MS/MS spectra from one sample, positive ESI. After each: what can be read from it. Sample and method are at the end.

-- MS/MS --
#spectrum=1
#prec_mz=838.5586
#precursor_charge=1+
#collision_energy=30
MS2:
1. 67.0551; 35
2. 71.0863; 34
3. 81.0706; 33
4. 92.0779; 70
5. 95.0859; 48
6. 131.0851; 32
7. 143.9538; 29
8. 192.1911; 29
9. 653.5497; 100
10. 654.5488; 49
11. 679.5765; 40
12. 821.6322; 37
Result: [M+H]+ of PS 40:5, C46H80NO10P (rule-based lipid annotation). tR 9.2 min.
Fragment ions: 67.0551 C5H7+; 71.0863 C5H11+; 81.0706 C6H9+; 95.0859 C7H11+; 131.0851 C10H11+; 654.5488 C42H72NO4+

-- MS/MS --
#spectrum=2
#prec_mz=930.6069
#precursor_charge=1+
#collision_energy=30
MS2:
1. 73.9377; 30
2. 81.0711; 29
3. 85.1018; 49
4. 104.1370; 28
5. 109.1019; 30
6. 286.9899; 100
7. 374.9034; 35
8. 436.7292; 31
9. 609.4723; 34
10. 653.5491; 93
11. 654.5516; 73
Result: Level 3: PI 40:5 | C49H85O13P | [M+NH4]+. tR 9.2 min.
Fragment ions: 81.0711 C6H9+; 85.1018 C6H13+; 109.1019 C8H13+; 653.5491 C36H78O7P+

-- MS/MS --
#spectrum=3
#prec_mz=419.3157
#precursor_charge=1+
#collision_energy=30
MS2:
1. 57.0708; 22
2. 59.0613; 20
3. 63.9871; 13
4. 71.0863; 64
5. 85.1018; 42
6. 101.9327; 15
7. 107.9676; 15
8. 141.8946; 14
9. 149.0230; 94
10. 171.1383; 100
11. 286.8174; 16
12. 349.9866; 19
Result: Likely formula C26H42O4 ([M+H]+, ion C26H43O4+). tR 9.2 min.
Candidates for C26H42O4 [M+H]+, with the chance of each: 0.43 Maxacalcitol, C=C1C(=CC=C2CCCC3(C)C2CCC3C(C)OCCC(C)(C)O)CC(O)CC1O; 0.13 Diisononyl phthalate, CC(C)CCCCCCOC(=O)c1ccccc1C(=O)OCCCCCCC(C)C; 0.05 Octyl decyl phthalate, CCCCCCCCCCOC(=O)c1ccccc1C(=O)OCCCCCCCC; 0.04 Dinonyl phthalate, CCCCCCCCCOC(=O)c1ccccc1C(=O)OCCCCCCCCC; 0.35 something else
Fragment ions: 57.0708 C4H9+; 71.0863 C5H11+; 85.1018 C6H13+; 149.0230 C8H5O3+; 171.1383 C10H19O2+

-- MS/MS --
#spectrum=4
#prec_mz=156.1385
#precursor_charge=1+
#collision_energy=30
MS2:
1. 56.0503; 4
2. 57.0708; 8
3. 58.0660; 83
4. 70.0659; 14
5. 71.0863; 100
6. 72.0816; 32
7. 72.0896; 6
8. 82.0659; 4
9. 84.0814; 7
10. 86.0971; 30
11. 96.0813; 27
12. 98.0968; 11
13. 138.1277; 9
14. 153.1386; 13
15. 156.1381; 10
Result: Likely formula C9H17NO ([M+H]+, ion C9H18NO+). tR 9.2 min.
Fragment ions: 57.0708 C4H9+ (C5H9NO lost); 58.0660 C3H8N+ (C6H10O lost); 70.0659 C4H8N+ (C5H10O lost); 71.0863 C5H11+ (C4H7NO lost); 72.0816 C4H10N+ (C5H8O lost); 82.0659 C5H8N+ (C4H10O lost); 84.0814 C5H10N+ (C4H8O lost); 86.0971 C5H12N+ (C4H6O lost); 96.0813 C6H10N+ (C3H8O lost); 98.0968 C6H12N+ (C3H6O lost); 138.1277 C9H16N+ (H2O lost); 156.1381 precursor

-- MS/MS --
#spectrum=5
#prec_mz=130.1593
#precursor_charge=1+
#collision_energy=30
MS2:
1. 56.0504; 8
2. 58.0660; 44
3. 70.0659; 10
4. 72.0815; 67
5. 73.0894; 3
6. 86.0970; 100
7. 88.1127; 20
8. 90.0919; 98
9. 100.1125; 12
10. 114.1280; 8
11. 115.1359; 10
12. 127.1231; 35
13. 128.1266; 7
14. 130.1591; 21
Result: The ion is C8H20N+. Likely class: Organonitrogen compounds. tR 9.2 min.
Candidates for C8H20N [M]+, with the chance of each: 0.06 diethyl-methyl-propylazanium, CCC[N+](C)(CC)CC; 0.04 Tetraethylammonium, CC[N+](CC)(CC)CC; 0.90 something else
Fragment ions: 58.0660 C3H8N+ (C5H12 lost); 72.0815 C4H10N+ (C4H10 lost); 86.0970 C5H12N+ (C3H8 lost); 88.1127 C5H14N+ (C3H6 lost); 100.1125 C6H14N+ (C2H6 lost); 114.1280 C7H16N+ (CH4 lost); 130.1591 precursor

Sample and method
Sample origin: Homo sapiens
Acquired on: Thermo Q Exactive Orbitrap
Strain: mobilized peripheral blood CD34+ cells
Material: cultured cells
This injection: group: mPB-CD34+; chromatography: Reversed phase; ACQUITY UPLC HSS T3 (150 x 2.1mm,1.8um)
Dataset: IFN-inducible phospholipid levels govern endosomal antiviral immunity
